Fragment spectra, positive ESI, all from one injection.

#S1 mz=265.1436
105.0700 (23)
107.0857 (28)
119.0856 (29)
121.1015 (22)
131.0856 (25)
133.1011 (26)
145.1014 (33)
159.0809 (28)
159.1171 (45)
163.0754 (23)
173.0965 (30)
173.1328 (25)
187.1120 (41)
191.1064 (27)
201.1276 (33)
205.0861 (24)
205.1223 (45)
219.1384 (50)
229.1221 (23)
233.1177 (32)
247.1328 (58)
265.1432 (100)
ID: The ion is C15H21O4+. (p = 1.00). tR 7.2 min.
Fragment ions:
105.0700 C8H9+ (loss of C7H12O4)
107.0857 C8H11+ (loss of C7H10O4)
119.0856 C9H11+ (loss of C6H10O4)
121.1015 C9H13+ (loss of C6H8O4)
131.0856 C10H11+ (loss of C5H10O4)
133.1011 C10H13+ (loss of C5H8O4)
145.1014 C11H13+ (loss of C4H8O4)
159.0809 C11H11O+ (loss of C4H10O3)
159.1171 C12H15+ (loss of C3H6O4)
163.0754 C10H11O2+ (loss of C5H10O2)
173.0965 C12H13O+ (loss of C3H8O3)
173.1328 C13H17+ (loss of C2H4O4)
187.1120 C13H15O+ (loss of C2H6O3)
191.1064 C12H15O2+ (loss of C3H6O2)
201.1276 C14H17O+ (loss of CH2O2 + H2O)
205.0861 C12H13O3+ (loss of C3H8O)
205.1223 C13H17O2+ (loss of C2H4O2)
219.1384 C14H19O2+ (loss of CH2O2)
229.1221 C15H17O2+ (loss of 2 H2O)
233.1177 C14H17O3+ (loss of CH4O)
247.1328 C15H19O3+ (loss of H2O)
265.1432 precursor

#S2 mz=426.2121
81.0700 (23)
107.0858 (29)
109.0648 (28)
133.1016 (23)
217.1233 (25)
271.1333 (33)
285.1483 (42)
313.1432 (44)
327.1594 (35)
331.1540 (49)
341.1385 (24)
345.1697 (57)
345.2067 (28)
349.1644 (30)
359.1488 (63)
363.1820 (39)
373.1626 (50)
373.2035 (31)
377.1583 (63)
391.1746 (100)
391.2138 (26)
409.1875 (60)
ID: Likely formula C21H28O8 ([M+NH4]+, ion C21H32NO8+). (p = 0.97). tR 7.2 min.
Fragment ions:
81.0700 C6H9+
107.0858 C8H11+
109.0648 C7H9O+
133.1016 C10H13+
217.1233 C14H17O2+
285.1483 C18H21O3+ (loss of C3H11NO5)
313.1432 C19H21O4+ (loss of C2H11NO4)
327.1594 C20H23O4+ (loss of CH9NO4)
331.1540 C19H23O5+ (loss of C2H9NO3)
341.1385 C20H21O5+ (loss of CH11NO3)
345.1697 C20H25O5+ (loss of CH7NO3)
349.1644 C19H25O6+ (loss of C2H7NO2)
359.1488 C20H23O6+ (loss of CH9NO2)
363.1820 C20H27O6+ (loss of CH5NO2)
377.1583 C20H25O7+ (loss of CH7NO)
391.1746 C21H27O7+ (loss of H2O + NH3)
409.1875 C21H29O8+ (loss of NH3)

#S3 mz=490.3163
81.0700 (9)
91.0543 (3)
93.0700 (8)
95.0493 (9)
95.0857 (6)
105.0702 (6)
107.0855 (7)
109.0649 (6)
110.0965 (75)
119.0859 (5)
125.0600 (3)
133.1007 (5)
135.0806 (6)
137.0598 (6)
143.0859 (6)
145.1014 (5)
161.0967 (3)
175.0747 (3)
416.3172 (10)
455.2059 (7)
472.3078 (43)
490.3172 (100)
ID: The ion is C28H44NO6+. (p = 0.97). tR 7.0 min.
Fragment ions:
81.0700 C6H9+
91.0543 C7H7+
93.0700 C7H9+
95.0493 C6H7O+
95.0857 C7H11+
105.0702 C8H9+
107.0855 C8H11+
109.0649 C7H9O+
110.0965 C7H12N+
119.0859 C9H11+
125.0600 C7H9O2+
133.1007 C10H13+
135.0806 C9H11O+
137.0598 C8H9O2+
143.0859 C11H11+
145.1014 C11H13+
161.0967 C11H13O+
175.0747 C11H11O2+
416.3172 C26H42NO3+ (loss of C2H2O3)
472.3078 C28H42NO5+ (loss of H2O)
490.3172 precursor

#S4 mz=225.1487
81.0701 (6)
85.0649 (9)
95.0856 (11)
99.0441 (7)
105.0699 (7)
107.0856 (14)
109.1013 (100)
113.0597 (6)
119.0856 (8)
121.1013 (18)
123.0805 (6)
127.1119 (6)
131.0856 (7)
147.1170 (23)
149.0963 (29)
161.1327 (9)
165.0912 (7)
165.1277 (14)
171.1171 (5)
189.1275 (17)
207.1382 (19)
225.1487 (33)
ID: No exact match. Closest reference: 7-methylidene-10-oxo-4-propan-2-ylundec-5-enoic acid, C=C(C=CC(CCC(=O)O)C(C)C)CCC(C)=O ([M+H]+ 253.1798), shifted by -28.0313 (-C2H4). Ion C13H21O3+, neutral C13H20O3. The scaffold is a hypothesis. tR 7.1 min.
Fragment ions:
81.0701 C6H9+ (loss of C7H12O3)
85.0649 C5H9O+ (loss of C8H12O2)
95.0856 C7H11+ (loss of C6H10O3)
99.0441 C5H7O2+ (loss of C8H14O)
105.0699 C8H9+ (loss of C5H12O3)
107.0856 C8H11+ (loss of C5H10O3)
109.1013 C8H13+ (loss of C5H8O3)
113.0597 C6H9O2+ (loss of C7H12O)
119.0856 C9H11+ (loss of C4H10O3)
121.1013 C9H13+ (loss of C4H8O3)
123.0805 C8H11O+ (loss of C5H10O2)
127.1119 C8H15O+ (loss of C5H6O2)
131.0856 C10H11+ (loss of C3H10O3)
147.1170 C11H15+ (loss of C2H6O3)
149.0963 C10H13O+ (loss of C3H8O2)
161.1327 C12H17+ (loss of CH2O2 + H2O)
165.0912 C10H13O2+ (loss of C3H8O)
165.1277 C11H17O+ (loss of C2H4O2)
171.1171 C13H15+ (loss of 3 H2O)
189.1275 C13H17O+ (loss of 2 H2O)
207.1382 C13H19O2+ (loss of H2O)
225.1487 precursor

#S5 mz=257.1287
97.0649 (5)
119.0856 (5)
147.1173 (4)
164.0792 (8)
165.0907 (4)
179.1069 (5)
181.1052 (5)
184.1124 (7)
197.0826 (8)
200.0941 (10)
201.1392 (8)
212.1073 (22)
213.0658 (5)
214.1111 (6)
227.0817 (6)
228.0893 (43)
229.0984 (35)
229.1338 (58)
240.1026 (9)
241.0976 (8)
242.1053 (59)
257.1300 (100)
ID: The ion is C15H17N2O2+. (p = 1.00). tR 7.3 min.
Fragment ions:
97.0649 C6H9O+ (loss of C9H8N2O)
119.0856 C9H11+ (loss of C6H6N2O2)
147.1173 C11H15+ (loss of C4H2N2O2)
165.0907 C10H13O2+ (loss of C5H4N2)
179.1069 C11H15O2+ (loss of C4H2N2)
184.1124 C13H14N+ (loss of C2H3NO2)
200.0941 C12H12N2O+•
201.1392 C13H17N2+ (loss of C2O2)
212.1073 C14H14NO+ (loss of CH3NO)
213.0658 C12H9N2O2+ (loss of C3H8)
227.0817 C13H11N2O2+ (loss of C2H6)
228.0893 C13H12N2O2+•
229.1338 C14H17N2O+ (loss of CO)
240.1026 C15H14NO2+ (loss of NH3)
241.0976 C14H13N2O2+ (loss of CH4)
242.1053 C14H14N2O2+•
257.1300 precursor

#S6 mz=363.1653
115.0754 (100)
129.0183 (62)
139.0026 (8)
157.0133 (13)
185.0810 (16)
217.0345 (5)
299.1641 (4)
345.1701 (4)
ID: Likely formula C16H26O9 ([M+H]+, ion C16H27O9+). (p = 0.98). tR 7.1 min.
Fragment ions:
115.0754 C6H11O2+
129.0183 C5H5O4+
157.0133 C6H5O5+
185.0810 C9H13O4+ (loss of C7H14O5)
217.0345 C8H9O7+ (loss of C8H18O2)

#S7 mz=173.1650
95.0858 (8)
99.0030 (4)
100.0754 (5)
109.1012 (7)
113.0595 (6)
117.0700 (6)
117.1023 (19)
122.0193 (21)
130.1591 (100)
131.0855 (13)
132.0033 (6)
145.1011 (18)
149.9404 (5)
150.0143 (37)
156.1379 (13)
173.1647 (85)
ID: Likely formula C9H20N2O ([M+H]+, ion C9H21N2O+). (p = 1.00). tR 7.2 min.
Candidates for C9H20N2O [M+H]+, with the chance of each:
1,1-dibutylurea, CCCCN(CCCC)C(N)=O, p=37%
none of these, p=63%
Fragment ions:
95.0858 C7H11+ (loss of C2H10N2O)
100.0754 C5H10NO+ (loss of C4H11N)
109.1012 C8H13+ (loss of CH8N2O)
117.1023 C5H13N2O+ (loss of C4H8)
130.1591 C8H20N+ (loss of HNCO)
156.1379 C9H18NO+ (loss of NH3)
173.1647 precursor

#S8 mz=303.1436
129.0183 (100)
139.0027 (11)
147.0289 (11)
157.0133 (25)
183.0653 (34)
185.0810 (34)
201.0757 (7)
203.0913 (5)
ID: The ion is C14H23O7+. (p = 1.00). tR 7.1 min.
Fragment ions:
129.0183 C5H5O4+ (loss of C9H18O3)
147.0289 C5H7O5+ (loss of C9H16O2)
157.0133 C6H5O5+ (loss of C8H18O2)
183.0653 C9H11O4+ (loss of C5H12O3)
185.0810 C9H13O4+ (loss of C5H10O3)
201.0757 C9H13O5+ (loss of C5H10O2)
203.0913 C9H15O5+ (loss of C5H8O2)

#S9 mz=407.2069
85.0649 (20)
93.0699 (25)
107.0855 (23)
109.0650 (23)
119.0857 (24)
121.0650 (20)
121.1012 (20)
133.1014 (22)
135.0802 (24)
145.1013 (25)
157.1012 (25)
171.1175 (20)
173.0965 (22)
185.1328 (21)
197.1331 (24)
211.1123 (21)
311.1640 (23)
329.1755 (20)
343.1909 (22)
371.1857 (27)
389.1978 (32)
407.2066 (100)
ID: Likely formula C22H30O7 ([M+H]+, ion C22H31O7+). (p = 0.94). tR 7.3 min.
Candidates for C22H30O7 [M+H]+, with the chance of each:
COC1=CC(C)C2CC3OC(O)C(O)C4C(C)=C(OC)C(=O)C(C2(C)C1=O)C34C, p=8%
Picrasin E, COC1=CC(C)C2CC3OC(=O)CC4(O)C(C)C5OCOC5C(C2(C)C1=O)C34C, p=7%
COC1=CC(C)C2CC3OC(=O)CC4C(C)(O)C5OCOC5C(C2(C)C1=O)C34C, p=5%
none of these, p=80%
Fragment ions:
85.0649 C5H9O+
93.0699 C7H9+
107.0855 C8H11+
109.0650 C7H9O+
119.0857 C9H11+
121.0650 C8H9O+
121.1012 C9H13+
133.1014 C10H13+
135.0802 C9H11O+
145.1013 C11H13+
157.1012 C12H13+
171.1175 C13H15+
173.0965 C12H13O+
185.1328 C14H17+
197.1331 C15H17+
211.1123 C15H15O+ (loss of C7H16O6)
311.1640 C20H23O3+ (loss of C2H8O4)
329.1755 C20H25O4+ (loss of C2H6O3)
343.1909 C21H27O4+ (loss of CH2O2 + H2O)
371.1857 C22H27O5+ (loss of 2 H2O)
389.1978 C22H29O6+ (loss of H2O)
407.2066 precursor

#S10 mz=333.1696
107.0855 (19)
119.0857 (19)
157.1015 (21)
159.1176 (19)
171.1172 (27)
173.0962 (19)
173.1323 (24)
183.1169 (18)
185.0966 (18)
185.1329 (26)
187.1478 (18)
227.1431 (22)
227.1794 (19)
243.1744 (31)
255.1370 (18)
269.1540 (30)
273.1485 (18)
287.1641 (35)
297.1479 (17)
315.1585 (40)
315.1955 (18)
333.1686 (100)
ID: The ion is C19H25O5+. (p = 1.00). tR 7.1 min.
Fragment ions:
107.0855 C8H11+
119.0857 C9H11+
157.1015 C12H13+ (loss of C7H12O5)
159.1176 C12H15+ (loss of C7H10O5)
171.1172 C13H15+ (loss of C6H10O5)
173.0962 C12H13O+ (loss of C7H12O4)
173.1323 C13H17+ (loss of C6H8O5)
183.1169 C14H15+ (loss of C5H10O5)
185.0966 C13H13O+ (loss of C6H12O4)
185.1329 C14H17+ (loss of C5H8O5)
187.1478 C14H19+ (loss of C5H6O5)
227.1431 C16H19O+ (loss of C3H6O4)
227.1794 C17H23+ (loss of C2H2O5)
243.1744 C17H23O+ (loss of C2H2O4)
269.1540 C18H21O2+ (loss of CH2O2 + H2O)
273.1485 C17H21O3+ (loss of C2H4O2)
287.1641 C18H23O3+ (loss of CH2O2)
297.1479 C19H21O3+ (loss of 2 H2O)
315.1585 C19H23O4+ (loss of H2O)
333.1686 precursor

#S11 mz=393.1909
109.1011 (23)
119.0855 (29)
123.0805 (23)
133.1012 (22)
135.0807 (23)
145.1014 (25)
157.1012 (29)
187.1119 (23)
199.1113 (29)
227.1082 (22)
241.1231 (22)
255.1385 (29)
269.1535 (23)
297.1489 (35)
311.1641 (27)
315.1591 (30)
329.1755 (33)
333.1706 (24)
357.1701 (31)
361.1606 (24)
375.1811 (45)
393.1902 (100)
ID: Likely formula C21H28O7 ([M+H]+, ion C21H29O7+). (p = 0.74). tR 7.3 min.
Fragment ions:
109.1011 C8H13+
119.0855 C9H11+
123.0805 C8H11O+
133.1012 C10H13+
135.0807 C9H11O+
145.1014 C11H13+
157.1012 C12H13+
187.1119 C13H15O+
199.1113 C14H15O+ (loss of C7H14O6)
241.1231 C16H17O2+ (loss of C5H12O5)
255.1385 C17H19O2+ (loss of C4H10O5)
269.1535 C18H21O2+ (loss of C3H8O5)
297.1489 C19H21O3+ (loss of C2H8O4)
311.1641 C20H23O3+ (loss of CH6O4)
315.1591 C19H23O4+ (loss of C2H6O3)
329.1755 C20H25O4+ (loss of CH2O2 + H2O)
333.1706 C19H25O5+ (loss of C2H4O2)
357.1701 C21H25O5+ (loss of 2 H2O)
375.1811 C21H27O6+ (loss of H2O)
393.1902 precursor

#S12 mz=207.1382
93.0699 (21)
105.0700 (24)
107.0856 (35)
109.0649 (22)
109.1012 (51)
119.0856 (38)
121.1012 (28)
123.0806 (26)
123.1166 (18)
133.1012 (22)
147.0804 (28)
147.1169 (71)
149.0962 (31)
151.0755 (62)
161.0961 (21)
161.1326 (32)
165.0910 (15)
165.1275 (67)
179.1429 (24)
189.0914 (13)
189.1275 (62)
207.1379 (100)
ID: The ion is C13H19O2+. (p = 1.00). tR 7.2 min.
Fragment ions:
93.0699 C7H9+ (loss of C6H10O2)
105.0700 C8H9+ (loss of C5H10O2)
107.0856 C8H11+ (loss of C5H8O2)
109.0649 C7H9O+ (loss of C6H10O)
109.1012 C8H13+ (loss of C5H6O2)
119.0856 C9H11+ (loss of C4H8O2)
121.1012 C9H13+ (loss of C4H6O2)
123.0806 C8H11O+ (loss of C5H8O)
123.1166 C9H15+ (loss of C4H4O2)
133.1012 C10H13+ (loss of C3H6O2)
147.0804 C10H11O+ (loss of C3H8O)
147.1169 C11H15+ (loss of C2H4O2)
149.0962 C10H13O+ (loss of C3H6O)
151.0755 C9H11O2+ (loss of C4H8)
161.0961 C11H13O+ (loss of C2H6O)
161.1326 C12H17+ (loss of CH2O2)
165.0910 C10H13O2+ (loss of C3H6)
165.1275 C11H17O+ (loss of C2H2O)
179.1429 C12H19O+ (loss of CO)
189.1275 C13H17O+ (loss of H2O)
207.1379 precursor

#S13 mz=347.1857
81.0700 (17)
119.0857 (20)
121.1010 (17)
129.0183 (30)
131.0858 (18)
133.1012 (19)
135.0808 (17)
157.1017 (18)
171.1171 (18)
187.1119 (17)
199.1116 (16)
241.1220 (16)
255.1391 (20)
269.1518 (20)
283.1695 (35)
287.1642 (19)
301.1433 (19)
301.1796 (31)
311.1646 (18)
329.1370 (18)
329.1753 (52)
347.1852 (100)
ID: The ion is C20H27O5+. (p = 0.99). tR 7.3 min.
Fragment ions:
81.0700 C6H9+
119.0857 C9H11+
121.1010 C9H13+
129.0183 C5H5O4+
131.0858 C10H11+
133.1012 C10H13+
135.0808 C9H11O+
157.1017 C12H13+ (loss of C8H14O5)
171.1171 C13H15+ (loss of C7H12O5)
187.1119 C13H15O+ (loss of C7H12O4)
199.1116 C14H15O+ (loss of C6H12O4)
241.1220 C16H17O2+ (loss of C4H10O3)
255.1391 C17H19O2+ (loss of C3H8O3)
283.1695 C19H23O2+ (loss of CH2O2 + H2O)
287.1642 C18H23O3+ (loss of C2H4O2)
301.1433 C18H21O4+ (loss of C2H6O)
301.1796 C19H25O3+ (loss of CH2O2)
311.1646 C20H23O3+ (loss of 2 H2O)
329.1753 C20H25O4+ (loss of H2O)
347.1852 precursor

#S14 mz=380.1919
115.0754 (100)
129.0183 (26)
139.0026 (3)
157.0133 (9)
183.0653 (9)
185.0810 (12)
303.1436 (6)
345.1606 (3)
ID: Likely formula C16H26O9 ([M+NH4]+, ion C16H30NO9+). (p = 0.99). tR 7.1 min.
Fragment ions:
115.0754 C6H11O2+
129.0183 C5H5O4+
157.0133 C6H5O5+
183.0653 C9H11O4+ (loss of C7H19NO5)
185.0810 C9H13O4+ (loss of C7H17NO5)
303.1436 C14H23O7+ (loss of C2H7NO2)

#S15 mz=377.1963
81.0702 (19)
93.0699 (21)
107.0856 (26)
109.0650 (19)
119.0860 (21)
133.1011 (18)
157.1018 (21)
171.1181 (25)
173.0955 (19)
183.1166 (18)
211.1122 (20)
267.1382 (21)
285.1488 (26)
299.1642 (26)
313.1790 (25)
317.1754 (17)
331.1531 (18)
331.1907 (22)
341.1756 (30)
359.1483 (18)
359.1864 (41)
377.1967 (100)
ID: The ion is C21H29O6+. Possibly formed in the source. (p = 1.00). tR 7.2 min.
Fragment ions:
81.0702 C6H9+
93.0699 C7H9+
107.0856 C8H11+
109.0650 C7H9O+
119.0860 C9H11+
133.1011 C10H13+
157.1018 C12H13+
173.0955 C12H13O+
183.1166 C14H15+ (loss of C7H14O6)
211.1122 C15H15O+ (loss of C6H14O5)
267.1382 C18H19O2+ (loss of C3H10O4)
285.1488 C18H21O3+ (loss of C3H8O3)
299.1642 C19H23O3+ (loss of C2H6O3)
313.1790 C20H25O3+ (loss of CH2O2 + H2O)
317.1754 C19H25O4+ (loss of C2H4O2)
331.1531 C19H23O5+ (loss of C2H6O)
331.1907 C20H27O4+ (loss of CH2O2)
341.1756 C21H25O4+ (loss of 2 H2O)
359.1864 C21H27O5+ (loss of H2O)
377.1967 precursor

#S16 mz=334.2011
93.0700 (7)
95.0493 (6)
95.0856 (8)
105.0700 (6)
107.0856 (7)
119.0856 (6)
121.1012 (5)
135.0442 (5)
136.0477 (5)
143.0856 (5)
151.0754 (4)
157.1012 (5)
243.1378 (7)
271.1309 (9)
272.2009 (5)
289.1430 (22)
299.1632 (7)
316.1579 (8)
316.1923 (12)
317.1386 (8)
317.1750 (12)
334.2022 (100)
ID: The ion is C19H28NO4+. (p = 0.99). tR 7.2 min.
Fragment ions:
93.0700 C7H9+
95.0493 C6H7O+
95.0856 C7H11+
105.0700 C8H9+
107.0856 C8H11+
119.0856 C9H11+
121.1012 C9H13+
135.0442 C8H7O2+ (loss of C11H21NO2)
143.0856 C11H11+ (loss of C8H17NO4)
151.0754 C9H11O2+ (loss of C10H17NO2)
157.1012 C12H13+ (loss of C7H15NO4)
243.1378 C16H19O2+ (loss of C3H9NO2)
272.2009 C18H26NO+ (loss of CH2O3)
289.1430 C17H21O4+ (loss of C2H7N)
299.1632 C19H23O3+ (loss of H2O + NH3)
316.1923 C19H26NO3+ (loss of H2O)
317.1750 C19H25O4+ (loss of NH3)
334.2022 precursor

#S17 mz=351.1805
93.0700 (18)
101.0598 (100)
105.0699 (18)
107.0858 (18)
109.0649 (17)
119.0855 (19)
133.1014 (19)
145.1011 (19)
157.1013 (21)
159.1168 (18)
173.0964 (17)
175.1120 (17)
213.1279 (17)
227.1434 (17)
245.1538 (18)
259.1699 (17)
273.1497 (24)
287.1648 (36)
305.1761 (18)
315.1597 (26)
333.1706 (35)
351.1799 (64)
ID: The ion is C19H27O6+. (p = 1.00). tR 7.1 min.
Fragment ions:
93.0700 C7H9+
101.0598 C5H9O2+
105.0699 C8H9+
107.0858 C8H11+
109.0649 C7H9O+
119.0855 C9H11+
133.1014 C10H13+
145.1011 C11H13+
157.1013 C12H13+ (loss of C7H14O6)
159.1168 C12H15+ (loss of C7H12O6)
173.0964 C12H13O+ (loss of C7H14O5)
175.1120 C12H15O+ (loss of C7H12O5)
213.1279 C15H17O+ (loss of C4H10O5)
227.1434 C16H19O+ (loss of C3H8O5)
245.1538 C16H21O2+ (loss of C3H6O4)
259.1699 C17H23O2+ (loss of C2H4O4)
273.1497 C17H21O3+ (loss of C2H6O3)
287.1648 C18H23O3+ (loss of CH2O2 + H2O)
305.1761 C18H25O4+ (loss of CH2O2)
315.1597 C19H23O4+ (loss of 2 H2O)
333.1706 C19H25O5+ (loss of H2O)
351.1799 precursor

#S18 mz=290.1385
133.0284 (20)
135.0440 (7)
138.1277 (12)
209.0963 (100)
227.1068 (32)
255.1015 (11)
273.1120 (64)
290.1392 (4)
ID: The ion is C16H20NO4+. (p = 1.00). tR 7.2 min.
Fragment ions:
133.0284 C8H5O2+ (loss of C8H15NO2)
135.0440 C8H7O2+ (loss of C8H13NO2)
209.0963 C15H13O+ (loss of CH7NO3)
227.1068 C15H15O2+ (loss of CH5NO2)
255.1015 C16H15O3+ (loss of H2O + NH3)
273.1120 C16H17O4+ (loss of NH3)
290.1392 precursor

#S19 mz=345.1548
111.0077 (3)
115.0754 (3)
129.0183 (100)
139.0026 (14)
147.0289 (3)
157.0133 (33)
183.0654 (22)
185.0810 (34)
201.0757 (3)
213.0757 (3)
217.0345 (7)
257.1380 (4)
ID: The ion is C16H25O8+. (p = 1.00). tR 7.1 min.
Fragment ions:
129.0183 C5H5O4+
157.0133 C6H5O5+ (loss of C10H20O3)
183.0654 C9H11O4+ (loss of C7H14O4)
185.0810 C9H13O4+ (loss of C7H12O4)
217.0345 C8H9O7+ (loss of C8H16O)
257.1380 C13H21O5+ (loss of C3H4O3)

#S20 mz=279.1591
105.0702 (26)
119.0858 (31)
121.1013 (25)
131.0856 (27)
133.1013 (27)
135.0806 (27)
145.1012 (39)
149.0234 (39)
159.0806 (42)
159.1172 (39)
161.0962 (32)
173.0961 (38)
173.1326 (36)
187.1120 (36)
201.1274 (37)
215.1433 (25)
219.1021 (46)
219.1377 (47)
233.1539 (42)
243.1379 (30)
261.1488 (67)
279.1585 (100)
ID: The ion is C16H23O4+. (p = 0.99). tR 7.3 min.
Fragment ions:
105.0702 C8H9+ (loss of C8H14O4)
119.0858 C9H11+ (loss of C7H12O4)
121.1013 C9H13+ (loss of C7H10O4)
131.0856 C10H11+ (loss of C6H12O4)
133.1013 C10H13+ (loss of C6H10O4)
135.0806 C9H11O+ (loss of C7H12O3)
145.1012 C11H13+ (loss of C5H10O4)
149.0234 C8H5O3+ (loss of C8H18O)
159.0806 C11H11O+ (loss of C5H12O3)
159.1172 C12H15+ (loss of C4H8O4)
161.0962 C11H13O+ (loss of C5H10O3)
173.0961 C12H13O+ (loss of C4H10O3)
173.1326 C13H17+ (loss of C3H6O4)
187.1120 C13H15O+ (loss of C3H8O3)
201.1274 C14H17O+ (loss of C2H6O3)
215.1433 C15H19O+ (loss of CH2O2 + H2O)
219.1021 C13H15O3+ (loss of C3H8O)
219.1377 C14H19O2+ (loss of C2H4O2)
233.1539 C15H21O2+ (loss of CH2O2)
243.1379 C16H19O2+ (loss of 2 H2O)
261.1488 C16H21O3+ (loss of H2O)
279.1585 precursor

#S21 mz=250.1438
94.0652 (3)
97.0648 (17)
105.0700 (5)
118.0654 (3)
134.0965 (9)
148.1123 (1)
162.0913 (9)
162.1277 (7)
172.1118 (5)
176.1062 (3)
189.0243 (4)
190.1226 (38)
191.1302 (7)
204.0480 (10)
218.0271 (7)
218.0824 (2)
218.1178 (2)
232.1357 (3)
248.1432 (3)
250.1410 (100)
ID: No confident match or formula. tR 7.1 min.

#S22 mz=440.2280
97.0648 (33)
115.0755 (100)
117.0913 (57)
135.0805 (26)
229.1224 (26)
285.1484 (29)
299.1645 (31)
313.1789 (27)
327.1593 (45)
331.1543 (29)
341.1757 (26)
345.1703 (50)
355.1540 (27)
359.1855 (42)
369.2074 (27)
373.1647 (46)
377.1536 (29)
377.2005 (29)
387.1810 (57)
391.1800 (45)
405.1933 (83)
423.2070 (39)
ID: Likely formula C22H30O8 ([M+NH4]+, ion C22H34NO8+). (p = 0.97). tR 7.3 min.
Fragment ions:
97.0648 C6H9O+
115.0755 C6H11O2+
117.0913 C6H13O2+
135.0805 C9H11O+
229.1224 C15H17O2+
299.1645 C19H23O3+ (loss of C3H11NO5)
313.1789 C20H25O3+ (loss of C2H9NO5)
327.1593 C20H23O4+ (loss of C2H11NO4)
331.1543 C19H23O5+ (loss of C3H11NO3)
341.1757 C21H25O4+ (loss of CH9NO4)
345.1703 C20H25O5+ (loss of C2H9NO3)
355.1540 C21H23O5+ (loss of CH11NO3)
359.1855 C21H27O5+ (loss of CH7NO3)
373.1647 C21H25O6+ (loss of CH9NO2)
387.1810 C22H27O6+ (loss of 2 H2O + NH3)

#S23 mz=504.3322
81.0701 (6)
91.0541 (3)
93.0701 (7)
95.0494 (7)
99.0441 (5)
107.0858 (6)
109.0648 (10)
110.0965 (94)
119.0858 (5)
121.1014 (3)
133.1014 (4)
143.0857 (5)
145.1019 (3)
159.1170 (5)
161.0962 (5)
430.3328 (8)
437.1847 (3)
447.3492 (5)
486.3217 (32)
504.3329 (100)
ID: The ion is C29H46NO6+. (p = 1.00). tR 7.2 min.
Fragment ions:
81.0701 C6H9+
93.0701 C7H9+
95.0494 C6H7O+
99.0441 C5H7O2+
107.0858 C8H11+
109.0648 C7H9O+
110.0965 C7H12N+
119.0858 C9H11+
133.1014 C10H13+
143.0857 C11H11+
159.1170 C12H15+
161.0962 C11H13O+
430.3328 C27H44NO3+ (loss of C2H2O3)
486.3217 C29H44NO5+ (loss of H2O)
504.3329 precursor

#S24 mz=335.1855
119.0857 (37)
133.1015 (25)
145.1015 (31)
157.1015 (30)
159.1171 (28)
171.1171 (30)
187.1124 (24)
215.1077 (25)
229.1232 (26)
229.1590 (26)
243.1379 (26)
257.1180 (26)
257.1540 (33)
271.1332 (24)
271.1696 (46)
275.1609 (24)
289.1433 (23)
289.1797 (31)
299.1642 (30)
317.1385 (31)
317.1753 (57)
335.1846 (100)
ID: The ion is C19H27O5+. (p = 1.00). tR 7.2 min.
Fragment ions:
119.0857 C9H11+
133.1015 C10H13+
145.1015 C11H13+ (loss of C8H14O5)
157.1015 C12H13+ (loss of C7H14O5)
159.1171 C12H15+ (loss of C7H12O5)
171.1171 C13H15+ (loss of C6H12O5)
187.1124 C13H15O+ (loss of C6H12O4)
215.1077 C14H15O2+ (loss of C5H12O3)
229.1232 C15H17O2+ (loss of C4H10O3)
229.1590 C16H21O+ (loss of C3H6O4)
243.1379 C16H19O2+ (loss of C3H8O3)
257.1180 C16H17O3+ (loss of C3H10O2)
257.1540 C17H21O2+ (loss of C2H6O3)
271.1332 C17H19O3+ (loss of C2H8O2)
271.1696 C18H23O2+ (loss of CH2O2 + H2O)
289.1433 C17H21O4+ (loss of C2H6O)
289.1797 C18H25O3+ (loss of CH2O2)
299.1642 C19H23O3+ (loss of 2 H2O)
317.1753 C19H25O4+ (loss of H2O)
335.1846 precursor

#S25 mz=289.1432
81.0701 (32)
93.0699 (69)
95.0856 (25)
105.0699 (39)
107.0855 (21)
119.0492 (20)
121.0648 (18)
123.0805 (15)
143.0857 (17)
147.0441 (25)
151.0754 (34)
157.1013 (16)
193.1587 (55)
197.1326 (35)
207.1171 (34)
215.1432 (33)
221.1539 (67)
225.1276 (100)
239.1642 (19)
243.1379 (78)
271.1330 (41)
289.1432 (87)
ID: The ion is C17H21O4+. (p = 1.00). tR 7.1 min.
Fragment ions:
81.0701 C6H9+
93.0699 C7H9+ (loss of C10H12O4)
95.0856 C7H11+ (loss of C10H10O4)
105.0699 C8H9+ (loss of C9H12O4)
107.0855 C8H11+ (loss of C9H10O4)
119.0492 C8H7O+ (loss of C9H14O3)
121.0648 C8H9O+ (loss of C9H12O3)
123.0805 C8H11O+ (loss of C9H10O3)
143.0857 C11H11+ (loss of C6H10O4)
147.0441 C9H7O2+ (loss of C8H14O2)
151.0754 C9H11O2+ (loss of C8H10O2)
157.1013 C12H13+ (loss of C5H8O4)
197.1326 C15H17+ (loss of C2H4O4)
207.1171 C16H15+ (loss of CH6O4)
215.1432 C15H19O+ (loss of C2H2O3)
225.1276 C16H17O+ (loss of CH2O2 + H2O)
243.1379 C16H19O2+ (loss of CH2O2)
271.1330 C17H19O3+ (loss of H2O)
289.1432 precursor

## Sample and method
Source given for the study: Coral reef
Setting: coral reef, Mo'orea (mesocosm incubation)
Material: seawater exudate (dissolved organic matter)
Dataset: IIN - Coral Reef Metabolites Moorea
Accession: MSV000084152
